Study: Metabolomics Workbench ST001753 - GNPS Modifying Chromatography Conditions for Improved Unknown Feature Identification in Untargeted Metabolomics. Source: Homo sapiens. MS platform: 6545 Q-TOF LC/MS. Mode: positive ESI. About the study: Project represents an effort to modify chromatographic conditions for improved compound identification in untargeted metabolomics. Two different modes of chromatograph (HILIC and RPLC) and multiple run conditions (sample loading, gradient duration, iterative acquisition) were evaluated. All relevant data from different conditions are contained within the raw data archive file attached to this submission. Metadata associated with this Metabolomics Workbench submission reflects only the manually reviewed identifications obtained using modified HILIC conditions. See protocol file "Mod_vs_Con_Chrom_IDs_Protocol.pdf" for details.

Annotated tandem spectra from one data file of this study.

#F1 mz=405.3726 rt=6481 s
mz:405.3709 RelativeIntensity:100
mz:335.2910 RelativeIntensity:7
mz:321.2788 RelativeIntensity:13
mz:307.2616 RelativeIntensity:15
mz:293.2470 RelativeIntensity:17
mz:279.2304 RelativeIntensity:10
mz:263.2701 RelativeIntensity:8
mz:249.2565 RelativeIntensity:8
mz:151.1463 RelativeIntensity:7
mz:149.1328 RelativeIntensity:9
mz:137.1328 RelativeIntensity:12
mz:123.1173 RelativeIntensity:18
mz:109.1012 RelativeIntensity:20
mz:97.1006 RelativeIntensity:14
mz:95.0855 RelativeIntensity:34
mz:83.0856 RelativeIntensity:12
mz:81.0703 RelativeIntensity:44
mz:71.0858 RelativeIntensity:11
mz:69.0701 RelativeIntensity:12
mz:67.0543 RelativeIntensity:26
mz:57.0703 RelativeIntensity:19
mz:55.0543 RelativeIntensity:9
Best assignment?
Composition C27H49O2+; not identified further. Estimated probability 0.92.
Peak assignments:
  m/z 55.0543 C4H7+
  m/z 57.0703 C4H9+
  m/z 67.0543 C5H7+
  m/z 69.0701 C5H9+
  m/z 71.0858 C5H11+
  m/z 81.0703 C6H9+
  m/z 83.0856 C6H11+
  m/z 95.0855 C7H11+
  m/z 97.1006 C7H13+
  m/z 109.1012 C8H13+
  m/z 123.1173 C9H15+
  m/z 137.1328 C10H17+
  m/z 149.1328 C11H17+
  m/z 249.2565 C18H33+ (C9H16O2 lost)
  m/z 279.2304 C18H31O2+ (C9H18 lost)
  m/z 293.2470 C19H33O2+ (C8H16 lost)
  m/z 307.2616 C20H35O2+ (C7H14 lost)
  m/z 321.2788 C21H37O2+ (C6H12 lost)
  m/z 405.3709 precursor

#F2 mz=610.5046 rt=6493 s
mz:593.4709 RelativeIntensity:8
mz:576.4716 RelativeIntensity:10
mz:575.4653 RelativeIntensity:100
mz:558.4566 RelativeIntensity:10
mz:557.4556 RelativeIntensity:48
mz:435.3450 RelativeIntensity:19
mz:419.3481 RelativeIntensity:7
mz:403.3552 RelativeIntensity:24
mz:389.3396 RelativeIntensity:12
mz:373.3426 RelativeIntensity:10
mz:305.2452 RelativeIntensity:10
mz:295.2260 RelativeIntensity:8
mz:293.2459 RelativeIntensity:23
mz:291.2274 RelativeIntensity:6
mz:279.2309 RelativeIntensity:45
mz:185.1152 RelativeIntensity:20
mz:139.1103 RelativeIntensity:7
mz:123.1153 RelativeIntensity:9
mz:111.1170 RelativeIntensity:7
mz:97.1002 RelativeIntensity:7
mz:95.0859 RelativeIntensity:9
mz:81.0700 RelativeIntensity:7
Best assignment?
Ion C36H68NO6+, likely [M+NH4]+ of C36H64O6; structure open. Estimated probability 0.96.
Peak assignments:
  m/z 81.0700 C6H9+
  m/z 95.0859 C7H11+
  m/z 97.1002 C7H13+
  m/z 111.1170 C8H15+
  m/z 279.2309 C18H31O2+
  m/z 293.2459 C19H33O2+
  m/z 295.2260 C18H31O3+
  m/z 389.3396 C26H45O2+
  m/z 403.3552 C27H47O2+
  m/z 435.3450 C27H47O4+ (C9H21NO2 lost)
  m/z 557.4556 C36H61O4+ (2 H2O + NH3 lost)
  m/z 575.4653 C36H63O5+ (H2O + NH3 lost)

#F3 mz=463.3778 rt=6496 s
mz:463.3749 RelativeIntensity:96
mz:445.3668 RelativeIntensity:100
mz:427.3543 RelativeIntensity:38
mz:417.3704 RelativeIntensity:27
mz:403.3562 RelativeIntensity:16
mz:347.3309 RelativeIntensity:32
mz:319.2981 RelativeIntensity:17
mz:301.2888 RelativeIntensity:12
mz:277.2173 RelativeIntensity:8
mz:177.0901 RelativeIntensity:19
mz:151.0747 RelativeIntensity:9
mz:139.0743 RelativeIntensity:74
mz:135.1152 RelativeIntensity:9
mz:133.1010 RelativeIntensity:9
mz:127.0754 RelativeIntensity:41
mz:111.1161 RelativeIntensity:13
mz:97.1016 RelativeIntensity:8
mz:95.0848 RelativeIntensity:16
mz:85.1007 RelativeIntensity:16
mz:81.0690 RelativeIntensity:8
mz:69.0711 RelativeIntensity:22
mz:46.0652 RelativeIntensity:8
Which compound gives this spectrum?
Composition C29H51O4+; not identified further. Estimated probability 0.98.
Peak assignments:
  m/z 81.0690 C6H9+
  m/z 85.1007 C6H13+
  m/z 95.0848 C7H11+
  m/z 97.1016 C7H13+
  m/z 111.1161 C8H15+
  m/z 127.0754 C7H11O2+
  m/z 133.1010 C10H13+
  m/z 139.0743 C8H11O2+
  m/z 151.0747 C9H11O2+
  m/z 177.0901 C11H13O2+
  m/z 301.2888 C22H37+ (C7H14O4 lost)
  m/z 319.2981 C22H39O+ (C7H12O3 lost)
  m/z 347.3309 C24H43O+ (C5H8O3 lost)
  m/z 403.3562 C27H47O2+ (C2H4O2 lost)
  m/z 417.3704 C28H49O2+ (CH2O2 lost)
  m/z 427.3543 C29H47O2+ (2 H2O lost)
  m/z 445.3668 C29H49O3+ (H2O lost)
  m/z 463.3749 precursor

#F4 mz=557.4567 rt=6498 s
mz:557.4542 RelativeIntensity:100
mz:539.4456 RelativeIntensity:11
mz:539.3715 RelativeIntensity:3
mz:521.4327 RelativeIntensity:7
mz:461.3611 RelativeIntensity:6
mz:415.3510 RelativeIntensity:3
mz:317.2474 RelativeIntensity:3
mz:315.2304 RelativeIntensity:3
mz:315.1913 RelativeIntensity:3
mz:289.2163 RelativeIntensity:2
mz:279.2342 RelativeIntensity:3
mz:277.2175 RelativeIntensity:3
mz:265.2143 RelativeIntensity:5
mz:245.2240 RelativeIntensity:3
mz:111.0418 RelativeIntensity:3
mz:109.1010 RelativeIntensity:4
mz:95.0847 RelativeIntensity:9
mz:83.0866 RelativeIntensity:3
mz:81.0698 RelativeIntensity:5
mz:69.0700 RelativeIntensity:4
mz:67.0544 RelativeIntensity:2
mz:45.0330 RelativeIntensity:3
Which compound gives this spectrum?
Composition C36H61O4+; not identified further. Estimated probability 0.96.
Peak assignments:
  m/z 45.0330 C2H5O+
  m/z 67.0544 C5H7+
  m/z 69.0700 C5H9+
  m/z 81.0698 C6H9+
  m/z 95.0847 C7H11+
  m/z 109.1010 C8H13+
  m/z 265.2143 C17H29O2+
  m/z 289.2163 C19H29O2+
  m/z 315.2304 C21H31O2+
  m/z 317.2474 C21H33O2+
  m/z 461.3611 C29H49O4+ (C7H12 lost)
  m/z 521.4327 C36H57O2+ (2 H2O lost)
  m/z 539.4456 C36H59O3+ (H2O lost)
  m/z 557.4542 precursor

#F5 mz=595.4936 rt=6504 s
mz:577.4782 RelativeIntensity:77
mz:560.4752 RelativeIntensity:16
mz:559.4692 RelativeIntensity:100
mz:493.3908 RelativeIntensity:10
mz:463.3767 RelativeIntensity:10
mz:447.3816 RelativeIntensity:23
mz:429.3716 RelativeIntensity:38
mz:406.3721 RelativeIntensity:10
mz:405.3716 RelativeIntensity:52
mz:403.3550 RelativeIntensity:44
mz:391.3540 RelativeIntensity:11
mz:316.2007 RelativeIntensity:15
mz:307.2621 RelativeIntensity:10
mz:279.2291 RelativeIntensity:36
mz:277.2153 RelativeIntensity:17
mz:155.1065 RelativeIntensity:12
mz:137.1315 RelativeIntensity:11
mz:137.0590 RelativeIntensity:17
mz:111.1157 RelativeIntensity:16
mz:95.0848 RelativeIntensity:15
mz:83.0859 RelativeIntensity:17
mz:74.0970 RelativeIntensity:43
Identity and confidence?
Composition C36H67O6+; not identified further. Estimated probability 0.90.
Peak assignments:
  m/z 83.0859 C6H11+
  m/z 95.0848 C7H11+
  m/z 111.1157 C8H15+
  m/z 137.0590 C8H9O2+
  m/z 137.1315 C10H17+
  m/z 155.1065 C9H15O2+
  m/z 277.2153 C18H29O2+
  m/z 307.2621 C20H35O2+
  m/z 403.3550 C27H47O2+ (C9H20O4 lost)
  m/z 405.3716 C27H49O2+ (C9H18O4 lost)
  m/z 447.3816 C29H51O3+ (C7H16O3 lost)
  m/z 463.3767 C29H51O4+ (C7H16O2 lost)
  m/z 559.4692 C36H63O4+ (2 H2O lost)

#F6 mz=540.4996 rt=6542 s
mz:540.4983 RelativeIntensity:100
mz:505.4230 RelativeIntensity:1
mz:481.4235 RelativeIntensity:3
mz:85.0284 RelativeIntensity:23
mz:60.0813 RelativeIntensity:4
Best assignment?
acylcarnitine; CAR 26:0; C33H65NO4; [M+H]+.
Peak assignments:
  m/z 60.0813 C3H10N+
  m/z 85.0284 C4H5O2+
  m/z 481.4235 C30H57O4+ (C3H9N lost)
  m/z 540.4983 precursor

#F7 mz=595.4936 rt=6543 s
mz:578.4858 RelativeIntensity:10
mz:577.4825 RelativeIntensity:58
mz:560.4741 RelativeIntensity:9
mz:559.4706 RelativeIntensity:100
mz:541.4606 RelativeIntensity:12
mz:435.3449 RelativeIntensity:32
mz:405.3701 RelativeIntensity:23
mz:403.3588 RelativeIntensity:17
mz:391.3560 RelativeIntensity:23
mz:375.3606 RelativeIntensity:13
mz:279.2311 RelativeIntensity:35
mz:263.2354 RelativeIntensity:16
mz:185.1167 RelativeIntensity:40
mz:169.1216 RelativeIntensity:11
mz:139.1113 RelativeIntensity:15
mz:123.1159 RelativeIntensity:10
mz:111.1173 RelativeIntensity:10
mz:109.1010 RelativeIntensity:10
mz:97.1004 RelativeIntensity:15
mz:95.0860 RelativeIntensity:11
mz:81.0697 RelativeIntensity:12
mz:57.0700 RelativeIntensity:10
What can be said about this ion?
Tentative composition C36H67O6+. Estimated probability 0.73.
Peak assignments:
  m/z 57.0700 C4H9+
  m/z 81.0697 C6H9+
  m/z 95.0860 C7H11+
  m/z 97.1004 C7H13+
  m/z 109.1010 C8H13+
  m/z 111.1173 C8H15+
  m/z 123.1159 C9H15+
  m/z 139.1113 C9H15O+
  m/z 169.1216 C10H17O2+
  m/z 185.1167 C10H17O3+
  m/z 263.2354 C18H31O+
  m/z 279.2311 C18H31O2+
  m/z 375.3606 C26H47O+
  m/z 391.3560 C26H47O2+
  m/z 405.3701 C27H49O2+ (C9H18O4 lost)
  m/z 435.3449 C27H47O4+ (C9H20O2 lost)
  m/z 541.4606 C36H61O3+ (3 H2O lost)
  m/z 559.4706 C36H63O4+ (2 H2O lost)
  m/z 577.4825 C36H65O5+ (H2O lost)

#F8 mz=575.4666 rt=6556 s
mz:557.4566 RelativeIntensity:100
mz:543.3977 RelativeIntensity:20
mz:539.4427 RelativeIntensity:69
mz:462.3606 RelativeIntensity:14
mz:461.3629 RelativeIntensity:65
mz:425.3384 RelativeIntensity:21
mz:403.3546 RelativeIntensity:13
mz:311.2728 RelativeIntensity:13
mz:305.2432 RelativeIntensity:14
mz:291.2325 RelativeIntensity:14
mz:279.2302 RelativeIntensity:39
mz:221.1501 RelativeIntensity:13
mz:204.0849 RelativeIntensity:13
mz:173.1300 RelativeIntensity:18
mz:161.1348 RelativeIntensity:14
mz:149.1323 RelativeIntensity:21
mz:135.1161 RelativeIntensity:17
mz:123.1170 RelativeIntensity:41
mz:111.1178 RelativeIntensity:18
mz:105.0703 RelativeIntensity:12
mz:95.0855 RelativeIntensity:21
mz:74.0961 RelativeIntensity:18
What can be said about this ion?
Composition C36H63O5+; not identified further. Estimated probability 0.97.
Peak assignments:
  m/z 95.0855 C7H11+
  m/z 105.0703 C8H9+
  m/z 123.1170 C9H15+
  m/z 135.1161 C10H15+
  m/z 149.1323 C11H17+
  m/z 279.2302 C18H31O2+
  m/z 291.2325 C19H31O2+
  m/z 311.2728 C23H35+
  m/z 403.3546 C27H47O2+ (C9H16O3 lost)
  m/z 461.3629 C29H49O4+ (C7H14O lost)
  m/z 539.4427 C36H59O3+ (2 H2O lost)
  m/z 557.4566 C36H61O4+ (H2O lost)

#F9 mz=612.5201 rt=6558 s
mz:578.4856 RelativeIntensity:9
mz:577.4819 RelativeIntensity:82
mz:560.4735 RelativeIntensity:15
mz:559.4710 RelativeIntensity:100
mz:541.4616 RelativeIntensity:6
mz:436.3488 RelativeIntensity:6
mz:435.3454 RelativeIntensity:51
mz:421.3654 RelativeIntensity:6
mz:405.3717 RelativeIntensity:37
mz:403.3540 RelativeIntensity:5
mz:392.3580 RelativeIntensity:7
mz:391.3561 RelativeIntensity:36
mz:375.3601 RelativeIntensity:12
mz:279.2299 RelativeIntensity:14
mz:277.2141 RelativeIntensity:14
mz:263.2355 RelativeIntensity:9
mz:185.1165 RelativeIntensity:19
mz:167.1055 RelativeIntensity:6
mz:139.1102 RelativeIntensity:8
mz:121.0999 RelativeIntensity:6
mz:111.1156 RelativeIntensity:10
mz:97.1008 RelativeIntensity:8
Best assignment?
Ion C36H70NO6+, likely [M+NH4]+ of C36H66O6; structure open. Estimated probability 0.92.
Peak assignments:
  m/z 97.1008 C7H13+
  m/z 111.1156 C8H15+
  m/z 167.1055 C10H15O2+
  m/z 185.1165 C10H17O3+
  m/z 263.2355 C18H31O+
  m/z 279.2299 C18H31O2+
  m/z 375.3601 C26H47O+
  m/z 391.3561 C26H47O2+
  m/z 405.3717 C27H49O2+
  m/z 421.3654 C27H49O3+ (C9H21NO3 lost)
  m/z 541.4616 C36H61O3+ (H9NO3 lost)
  m/z 559.4710 C36H63O4+ (2 H2O + NH3 lost)
  m/z 577.4819 C36H65O5+ (H2O + NH3 lost)

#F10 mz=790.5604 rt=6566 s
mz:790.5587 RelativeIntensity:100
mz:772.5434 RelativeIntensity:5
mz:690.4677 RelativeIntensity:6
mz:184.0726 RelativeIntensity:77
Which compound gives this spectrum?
Ion C42H81NO10P+, likely [M+H]+ of C42H80NO10P; structure open. Class: Glycerophospholipids. Estimated probability 0.91.
Peak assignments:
  m/z 184.0726 C5H15NO4P+
  m/z 690.4677 C36H69NO9P+ (C6H12O lost)
  m/z 772.5434 C42H79NO9P+ (H2O lost)
  m/z 790.5587 precursor

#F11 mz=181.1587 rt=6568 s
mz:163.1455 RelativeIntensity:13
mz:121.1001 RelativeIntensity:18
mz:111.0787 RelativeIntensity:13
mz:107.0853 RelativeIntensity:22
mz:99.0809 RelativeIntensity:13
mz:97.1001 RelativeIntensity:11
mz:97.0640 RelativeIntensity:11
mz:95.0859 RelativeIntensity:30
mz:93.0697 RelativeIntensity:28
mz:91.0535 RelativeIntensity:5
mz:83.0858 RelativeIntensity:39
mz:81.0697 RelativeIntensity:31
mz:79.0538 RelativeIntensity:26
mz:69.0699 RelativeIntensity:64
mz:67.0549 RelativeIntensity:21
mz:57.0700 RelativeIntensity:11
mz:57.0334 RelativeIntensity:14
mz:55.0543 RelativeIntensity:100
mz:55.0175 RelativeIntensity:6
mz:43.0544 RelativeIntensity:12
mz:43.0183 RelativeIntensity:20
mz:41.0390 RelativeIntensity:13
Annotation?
Composition C12H21O+; not identified further. Estimated probability 1.00.
Peak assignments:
  m/z 41.0390 C3H5+ (C9H16O lost)
  m/z 43.0183 C2H3O+ (C10H18 lost)
  m/z 43.0544 C3H7+ (C9H14O lost)
  m/z 55.0175 C3H3O+ (C9H18 lost)
  m/z 55.0543 C4H7+ (C8H14O lost)
  m/z 57.0334 C3H5O+ (C9H16 lost)
  m/z 57.0700 C4H9+ (C8H12O lost)
  m/z 67.0549 C5H7+ (C7H14O lost)
  m/z 69.0699 C5H9+ (C7H12O lost)
  m/z 79.0538 C6H7+ (C6H14O lost)
  m/z 81.0697 C6H9+ (C6H12O lost)
  m/z 83.0858 C6H11+ (C6H10O lost)
  m/z 91.0535 C7H7+ (C5H14O lost)
  m/z 93.0697 C7H9+ (C5H12O lost)
  m/z 95.0859 C7H11+ (C5H10O lost)
  m/z 97.0640 C6H9O+ (C6H12 lost)
  m/z 97.1001 C7H13+ (C5H8O lost)
  m/z 99.0809 C6H11O+ (C6H10 lost)
  m/z 107.0853 C8H11+ (C4H10O lost)
  m/z 121.1001 C9H13+ (C3H8O lost)

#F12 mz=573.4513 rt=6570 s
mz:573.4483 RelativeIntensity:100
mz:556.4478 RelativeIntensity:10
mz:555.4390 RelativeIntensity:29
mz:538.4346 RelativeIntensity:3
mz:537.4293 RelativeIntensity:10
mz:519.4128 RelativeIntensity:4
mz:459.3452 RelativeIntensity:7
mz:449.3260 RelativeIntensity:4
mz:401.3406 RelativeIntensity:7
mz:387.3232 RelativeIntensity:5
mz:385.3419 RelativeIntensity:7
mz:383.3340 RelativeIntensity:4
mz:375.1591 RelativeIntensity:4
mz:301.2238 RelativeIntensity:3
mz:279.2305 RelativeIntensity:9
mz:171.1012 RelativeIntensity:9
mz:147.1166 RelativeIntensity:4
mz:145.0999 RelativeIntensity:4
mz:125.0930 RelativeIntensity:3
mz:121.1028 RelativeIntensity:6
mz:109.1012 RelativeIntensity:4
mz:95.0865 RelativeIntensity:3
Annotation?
Composition C36H61O5+; not identified further. Estimated probability 0.96.
Peak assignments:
  m/z 109.1012 C8H13+
  m/z 145.0999 C11H13+
  m/z 147.1166 C11H15+
  m/z 171.1012 C9H15O3+
  m/z 279.2305 C18H31O2+
  m/z 387.3232 C26H43O2+ (C10H18O3 lost)
  m/z 401.3406 C27H45O2+ (C9H16O3 lost)
  m/z 449.3260 C27H45O5+ (C9H16 lost)
  m/z 459.3452 C29H47O4+ (C7H14O lost)
  m/z 537.4293 C36H57O3+ (2 H2O lost)
  m/z 555.4390 C36H59O4+ (H2O lost)
  m/z 556.4478 C36H60O4+•
  m/z 573.4483 precursor

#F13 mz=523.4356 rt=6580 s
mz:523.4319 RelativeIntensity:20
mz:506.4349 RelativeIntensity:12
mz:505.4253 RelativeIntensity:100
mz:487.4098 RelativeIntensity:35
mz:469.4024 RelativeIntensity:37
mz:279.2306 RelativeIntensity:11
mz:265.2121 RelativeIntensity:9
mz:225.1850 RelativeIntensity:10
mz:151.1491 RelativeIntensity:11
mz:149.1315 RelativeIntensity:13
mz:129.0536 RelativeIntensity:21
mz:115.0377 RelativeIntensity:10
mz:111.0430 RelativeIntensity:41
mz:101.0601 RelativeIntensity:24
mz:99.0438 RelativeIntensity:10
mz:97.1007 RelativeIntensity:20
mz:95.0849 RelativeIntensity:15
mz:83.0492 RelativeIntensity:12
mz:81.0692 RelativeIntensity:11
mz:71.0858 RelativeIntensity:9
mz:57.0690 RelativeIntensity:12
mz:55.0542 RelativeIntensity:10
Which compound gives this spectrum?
Tentative composition C32H59O5+. Estimated probability 0.79.
Peak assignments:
  m/z 55.0542 C4H7+
  m/z 57.0690 C4H9+
  m/z 71.0858 C5H11+
  m/z 81.0692 C6H9+
  m/z 83.0492 C5H7O+
  m/z 95.0849 C7H11+
  m/z 97.1007 C7H13+
  m/z 99.0438 C5H7O2+
  m/z 101.0601 C5H9O2+
  m/z 111.0430 C6H7O2+
  m/z 115.0377 C5H7O3+
  m/z 129.0536 C6H9O3+
  m/z 149.1315 C11H17+
  m/z 225.1850 C14H25O2+
  m/z 279.2306 C18H31O2+
  m/z 469.4024 C32H53O2+ (3 H2O lost)
  m/z 505.4253 C32H57O4+ (H2O lost)
  m/z 523.4319 precursor

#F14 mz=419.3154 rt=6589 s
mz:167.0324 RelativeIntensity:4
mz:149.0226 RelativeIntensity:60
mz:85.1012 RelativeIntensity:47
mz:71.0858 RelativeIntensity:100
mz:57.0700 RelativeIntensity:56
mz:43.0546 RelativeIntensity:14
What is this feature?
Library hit: Bis(3,5,5-trimethylhexyl) phthalate; C26H42O4; [M+H]+; CC(CCOC(=O)c1ccccc1C(=O)OCCC(C)CC(C)(C)C)CC(C)(C)C. Stereochemistry is not determined.
Peak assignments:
  m/z 43.0546 C3H7+
  m/z 57.0700 C4H9+
  m/z 71.0858 C5H11+
  m/z 85.1012 C6H13+
  m/z 149.0226 C8H5O3+

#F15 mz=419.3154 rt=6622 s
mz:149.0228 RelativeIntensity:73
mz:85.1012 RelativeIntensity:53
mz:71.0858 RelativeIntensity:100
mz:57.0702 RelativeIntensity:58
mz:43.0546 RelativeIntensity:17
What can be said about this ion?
[M+H]+, C26H42O4, c1ccc(C(=O)OCCC(C)CC(C)(C)C)c(C(=O)OCCC(C)CC(C)(C)C)c1, Bis(3,5,5-trimethylhexyl) phthalate [level 2] Regioisomers cannot be ruled out by MS2.
Peak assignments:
  m/z 43.0546 C3H7+
  m/z 57.0702 C4H9+
  m/z 71.0858 C5H11+
  m/z 85.1012 C6H13+
  m/z 149.0228 C8H5O3+

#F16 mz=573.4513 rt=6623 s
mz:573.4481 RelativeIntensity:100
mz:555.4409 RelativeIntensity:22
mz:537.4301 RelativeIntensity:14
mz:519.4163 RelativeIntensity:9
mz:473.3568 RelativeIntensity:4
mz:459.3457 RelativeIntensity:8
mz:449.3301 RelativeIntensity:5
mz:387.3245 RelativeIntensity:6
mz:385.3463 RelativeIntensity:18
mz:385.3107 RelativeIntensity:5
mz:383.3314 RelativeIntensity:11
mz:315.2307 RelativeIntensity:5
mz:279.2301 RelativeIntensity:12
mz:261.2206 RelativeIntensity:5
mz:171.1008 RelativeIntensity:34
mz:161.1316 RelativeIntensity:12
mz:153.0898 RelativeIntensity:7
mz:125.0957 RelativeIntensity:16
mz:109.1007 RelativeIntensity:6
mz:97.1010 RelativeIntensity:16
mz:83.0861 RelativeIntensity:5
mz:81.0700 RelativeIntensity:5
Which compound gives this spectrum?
Tentative composition C36H61O5+. Estimated probability 0.87.
Peak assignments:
  m/z 81.0700 C6H9+
  m/z 83.0861 C6H11+
  m/z 97.1010 C7H13+
  m/z 109.1007 C8H13+
  m/z 125.0957 C8H13O+
  m/z 153.0898 C9H13O2+
  m/z 161.1316 C12H17+
  m/z 171.1008 C9H15O3+
  m/z 261.2206 C18H29O+
  m/z 279.2301 C18H31O2+
  m/z 315.2307 C21H31O2+
  m/z 383.3314 C27H43O+ (C9H18O4 lost)
  m/z 385.3107 C26H41O2+ (C10H20O3 lost)
  m/z 385.3463 C27H45O+ (C9H16O4 lost)
  m/z 387.3245 C26H43O2+ (C10H18O3 lost)
  m/z 459.3457 C29H47O4+ (C7H14O lost)
  m/z 519.4163 C36H55O2+ (3 H2O lost)
  m/z 537.4301 C36H57O3+ (2 H2O lost)
  m/z 555.4409 C36H59O4+ (H2O lost)
  m/z 573.4481 precursor

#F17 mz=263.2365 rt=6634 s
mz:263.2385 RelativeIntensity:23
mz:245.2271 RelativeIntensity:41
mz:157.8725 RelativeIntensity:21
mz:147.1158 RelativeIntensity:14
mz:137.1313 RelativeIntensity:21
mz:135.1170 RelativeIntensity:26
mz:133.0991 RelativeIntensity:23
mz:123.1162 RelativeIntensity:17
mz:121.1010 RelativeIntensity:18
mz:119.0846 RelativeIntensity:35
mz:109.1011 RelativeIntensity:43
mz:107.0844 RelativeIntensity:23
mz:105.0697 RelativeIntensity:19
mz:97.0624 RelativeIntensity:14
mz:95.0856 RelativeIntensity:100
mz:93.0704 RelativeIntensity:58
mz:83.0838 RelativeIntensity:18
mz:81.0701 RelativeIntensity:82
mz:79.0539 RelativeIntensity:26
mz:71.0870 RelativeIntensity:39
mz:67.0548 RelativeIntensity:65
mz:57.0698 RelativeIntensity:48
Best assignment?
Composition C18H31O+; not identified further. Class: Fatty Acyls. Estimated probability 1.00.
Peak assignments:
  m/z 57.0698 C4H9+
  m/z 67.0548 C5H7+ (C13H24O lost)
  m/z 79.0539 C6H7+ (C12H24O lost)
  m/z 81.0701 C6H9+ (C12H22O lost)
  m/z 93.0704 C7H9+ (C11H22O lost)
  m/z 95.0856 C7H11+ (C11H20O lost)
  m/z 105.0697 C8H9+ (C10H22O lost)
  m/z 107.0844 C8H11+ (C10H20O lost)
  m/z 109.1011 C8H13+ (C10H18O lost)
  m/z 119.0846 C9H11+ (C9H20O lost)
  m/z 121.1010 C9H13+ (C9H18O lost)
  m/z 123.1162 C9H15+ (C9H16O lost)
  m/z 135.1170 C10H15+ (C8H16O lost)
  m/z 137.1313 C10H17+ (C8H14O lost)
  m/z 147.1158 C11H15+ (C7H16O lost)
  m/z 263.2385 precursor

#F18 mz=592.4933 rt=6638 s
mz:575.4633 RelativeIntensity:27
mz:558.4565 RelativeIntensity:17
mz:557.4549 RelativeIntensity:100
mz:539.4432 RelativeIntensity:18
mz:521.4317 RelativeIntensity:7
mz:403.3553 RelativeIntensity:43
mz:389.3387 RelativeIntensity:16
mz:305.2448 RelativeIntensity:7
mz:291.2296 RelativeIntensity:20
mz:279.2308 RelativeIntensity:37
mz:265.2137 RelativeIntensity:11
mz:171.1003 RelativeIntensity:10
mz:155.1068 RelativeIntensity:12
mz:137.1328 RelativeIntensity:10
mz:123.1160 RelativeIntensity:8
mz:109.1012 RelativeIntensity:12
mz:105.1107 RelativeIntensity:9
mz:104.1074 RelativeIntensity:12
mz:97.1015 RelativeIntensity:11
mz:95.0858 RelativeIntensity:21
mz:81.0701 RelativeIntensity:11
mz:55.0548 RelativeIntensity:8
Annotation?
Tentative composition C36H66NO5+. Estimated probability 0.83.
Peak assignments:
  m/z 55.0548 C4H7+
  m/z 81.0701 C6H9+
  m/z 95.0858 C7H11+
  m/z 97.1015 C7H13+
  m/z 104.1074 C5H14NO+
  m/z 109.1012 C8H13+
  m/z 123.1160 C9H15+
  m/z 137.1328 C10H17+
  m/z 155.1068 C9H15O2+
  m/z 171.1003 C9H15O3+
  m/z 279.2308 C18H31O2+
  m/z 389.3387 C26H45O2+
  m/z 403.3553 C27H47O2+ (C9H19NO3 lost)
  m/z 521.4317 C36H57O2+ (H9NO3 lost)
  m/z 539.4432 C36H59O3+ (2 H2O + NH3 lost)
  m/z 557.4549 C36H61O4+ (H2O + NH3 lost)
  m/z 575.4633 C36H63O5+ (NH3 lost)

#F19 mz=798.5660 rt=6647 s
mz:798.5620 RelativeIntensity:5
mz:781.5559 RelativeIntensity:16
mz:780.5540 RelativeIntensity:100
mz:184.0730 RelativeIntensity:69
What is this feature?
Lipid PC 36:4;O (C44H80NO9P, [M+H]+); chains and positions are not fixed. Estimated probability 0.92.
Peak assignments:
  m/z 184.0730 C5H15NO4P+
  m/z 780.5540 C44H79NO8P+ (H2O lost)
  m/z 798.5620 precursor

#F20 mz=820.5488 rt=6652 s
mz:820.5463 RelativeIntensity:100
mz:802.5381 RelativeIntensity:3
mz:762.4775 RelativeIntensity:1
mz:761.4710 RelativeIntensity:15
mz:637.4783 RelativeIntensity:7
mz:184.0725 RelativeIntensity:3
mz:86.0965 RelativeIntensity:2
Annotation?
Ion C44H80NNaO9P+, likely [M+Na]+ of C44H80NO9P; structure open. Class: Glycerophospholipids. Estimated probability 0.94.
Peak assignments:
  m/z 86.0965 C5H12N+
  m/z 761.4710 C41H71NaO9P+ (C3H9N lost)
  m/z 820.5463 precursor

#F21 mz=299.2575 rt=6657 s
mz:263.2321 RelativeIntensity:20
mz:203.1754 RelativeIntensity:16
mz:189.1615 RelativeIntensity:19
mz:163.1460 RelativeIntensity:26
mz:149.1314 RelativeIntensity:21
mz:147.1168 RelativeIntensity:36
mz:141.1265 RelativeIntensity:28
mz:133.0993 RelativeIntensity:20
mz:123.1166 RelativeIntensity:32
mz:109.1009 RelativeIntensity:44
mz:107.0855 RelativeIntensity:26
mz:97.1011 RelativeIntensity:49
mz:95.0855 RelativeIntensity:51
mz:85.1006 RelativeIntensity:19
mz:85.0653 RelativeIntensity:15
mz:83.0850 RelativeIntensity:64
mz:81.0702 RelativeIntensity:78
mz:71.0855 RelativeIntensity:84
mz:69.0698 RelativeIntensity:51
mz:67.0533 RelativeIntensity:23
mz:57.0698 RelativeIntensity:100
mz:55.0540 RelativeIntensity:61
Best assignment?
Composition C18H35O3+; not identified further. Estimated probability 1.00.
Peak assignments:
  m/z 55.0540 C4H7+
  m/z 57.0698 C4H9+
  m/z 67.0533 C5H7+
  m/z 69.0698 C5H9+
  m/z 71.0855 C5H11+
  m/z 81.0702 C6H9+
  m/z 83.0850 C6H11+
  m/z 85.0653 C5H9O+
  m/z 85.1006 C6H13+
  m/z 95.0855 C7H11+
  m/z 97.1011 C7H13+
  m/z 107.0855 C8H11+ (C10H24O3 lost)
  m/z 109.1009 C8H13+ (C10H22O3 lost)
  m/z 123.1166 C9H15+ (C9H20O3 lost)
  m/z 141.1265 C9H17O+ (C9H18O2 lost)
  m/z 147.1168 C11H15+ (C7H20O3 lost)
  m/z 149.1314 C11H17+ (C7H18O3 lost)

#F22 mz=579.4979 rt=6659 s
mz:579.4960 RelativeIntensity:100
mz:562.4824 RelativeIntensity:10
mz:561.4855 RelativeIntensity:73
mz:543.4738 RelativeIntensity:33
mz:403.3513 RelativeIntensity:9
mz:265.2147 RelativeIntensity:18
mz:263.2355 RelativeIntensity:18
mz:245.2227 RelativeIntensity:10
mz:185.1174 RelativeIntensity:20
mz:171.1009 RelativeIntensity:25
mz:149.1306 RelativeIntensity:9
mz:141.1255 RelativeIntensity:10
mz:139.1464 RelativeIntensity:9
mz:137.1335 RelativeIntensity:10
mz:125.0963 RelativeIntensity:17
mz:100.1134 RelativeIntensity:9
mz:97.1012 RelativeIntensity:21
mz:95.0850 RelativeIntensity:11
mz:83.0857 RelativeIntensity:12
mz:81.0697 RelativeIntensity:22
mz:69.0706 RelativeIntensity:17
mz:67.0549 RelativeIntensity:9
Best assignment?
Composition C36H67O5+; not identified further. Estimated probability 0.94.
Peak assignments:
  m/z 67.0549 C5H7+
  m/z 69.0706 C5H9+
  m/z 81.0697 C6H9+
  m/z 83.0857 C6H11+
  m/z 95.0850 C7H11+
  m/z 97.1012 C7H13+
  m/z 125.0963 C8H13O+
  m/z 171.1009 C9H15O3+
  m/z 185.1174 C10H17O3+
  m/z 263.2355 C18H31O+
  m/z 265.2147 C17H29O2+
  m/z 543.4738 C36H63O3+ (2 H2O lost)
  m/z 561.4855 C36H65O4+ (H2O lost)
  m/z 579.4960 precursor

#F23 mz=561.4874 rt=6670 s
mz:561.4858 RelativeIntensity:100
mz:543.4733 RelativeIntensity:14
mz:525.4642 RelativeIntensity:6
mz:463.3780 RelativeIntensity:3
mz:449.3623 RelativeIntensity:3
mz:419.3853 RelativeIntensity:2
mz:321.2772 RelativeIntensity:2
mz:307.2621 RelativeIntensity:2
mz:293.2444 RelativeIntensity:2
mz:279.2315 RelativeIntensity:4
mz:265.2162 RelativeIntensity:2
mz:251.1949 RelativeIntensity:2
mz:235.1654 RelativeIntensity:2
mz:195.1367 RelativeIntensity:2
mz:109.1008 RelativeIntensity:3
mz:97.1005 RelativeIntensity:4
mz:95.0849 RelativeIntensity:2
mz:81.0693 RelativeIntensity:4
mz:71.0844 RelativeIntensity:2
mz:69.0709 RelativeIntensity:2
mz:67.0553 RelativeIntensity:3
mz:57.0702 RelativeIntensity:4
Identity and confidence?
Composition C36H65O4+; not identified further. Estimated probability 0.92.
Peak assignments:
  m/z 57.0702 C4H9+
  m/z 71.0844 C5H11+
  m/z 81.0693 C6H9+
  m/z 95.0849 C7H11+
  m/z 97.1005 C7H13+
  m/z 109.1008 C8H13+
  m/z 195.1367 C12H19O2+
  m/z 265.2162 C17H29O2+
  m/z 279.2315 C18H31O2+
  m/z 307.2621 C20H35O2+
  m/z 321.2772 C21H37O2+
  m/z 419.3853 C28H51O2+ (C8H14O2 lost)
  m/z 449.3623 C28H49O4+ (C8H16 lost)
  m/z 463.3780 C29H51O4+ (C7H14 lost)
  m/z 525.4642 C36H61O2+ (2 H2O lost)
  m/z 543.4733 C36H63O3+ (H2O lost)
  m/z 561.4858 precursor

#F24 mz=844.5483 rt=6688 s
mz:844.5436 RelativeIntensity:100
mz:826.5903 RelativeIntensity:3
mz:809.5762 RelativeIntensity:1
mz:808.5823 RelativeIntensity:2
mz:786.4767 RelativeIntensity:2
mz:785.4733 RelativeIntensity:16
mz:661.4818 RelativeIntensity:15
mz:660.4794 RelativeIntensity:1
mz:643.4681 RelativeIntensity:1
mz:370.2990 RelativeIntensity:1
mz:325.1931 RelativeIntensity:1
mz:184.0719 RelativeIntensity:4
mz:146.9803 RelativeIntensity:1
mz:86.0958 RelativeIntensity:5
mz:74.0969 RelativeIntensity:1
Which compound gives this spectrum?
Lipid PC 38:6;O (C46H80NO9P, [M+Na]+); chains and positions are not fixed. Estimated probability 0.91.
Peak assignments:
  m/z 74.0969 C4H12N+
  m/z 86.0958 C5H12N+
  m/z 184.0719 C9H12O4+•
  m/z 785.4733 C43H71NaO9P+ (C3H9N lost)
  m/z 844.5436 precursor

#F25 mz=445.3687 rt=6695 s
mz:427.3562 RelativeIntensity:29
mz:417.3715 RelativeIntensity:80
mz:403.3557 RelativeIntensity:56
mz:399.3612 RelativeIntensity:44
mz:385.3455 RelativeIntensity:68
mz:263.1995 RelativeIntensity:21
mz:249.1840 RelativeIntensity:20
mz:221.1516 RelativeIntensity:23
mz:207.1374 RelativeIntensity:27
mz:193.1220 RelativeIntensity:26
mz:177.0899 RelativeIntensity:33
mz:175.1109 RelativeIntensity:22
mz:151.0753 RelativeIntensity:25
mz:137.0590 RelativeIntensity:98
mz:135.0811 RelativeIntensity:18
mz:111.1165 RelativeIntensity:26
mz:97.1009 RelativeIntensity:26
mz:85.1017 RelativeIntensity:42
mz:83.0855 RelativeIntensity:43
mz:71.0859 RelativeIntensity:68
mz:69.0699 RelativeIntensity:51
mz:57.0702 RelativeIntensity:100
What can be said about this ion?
Composition C29H49O3+; not identified further. Class: Prenol lipids. Estimated probability 0.92.
Peak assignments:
  m/z 57.0702 C4H9+
  m/z 69.0699 C5H9+
  m/z 71.0859 C5H11+
  m/z 83.0855 C6H11+
  m/z 85.1017 C6H13+
  m/z 97.1009 C7H13+
  m/z 111.1165 C8H15+
  m/z 135.0811 C9H11O+
  m/z 137.0590 C8H9O2+
  m/z 151.0753 C9H11O2+
  m/z 175.1109 C12H15O+
  m/z 177.0899 C11H13O2+
  m/z 193.1220 C12H17O2+
  m/z 207.1374 C13H19O2+
  m/z 249.1840 C16H25O2+ (C13H24O lost)
  m/z 263.1995 C17H27O2+ (C12H22O lost)
  m/z 385.3455 C27H45O+ (C2H4O2 lost)
  m/z 399.3612 C28H47O+ (CH2O2 lost)
  m/z 403.3557 C27H47O2+ (C2H2O lost)
  m/z 417.3715 C28H49O2+ (CO lost)
  m/z 427.3562 C29H47O2+ (H2O lost)
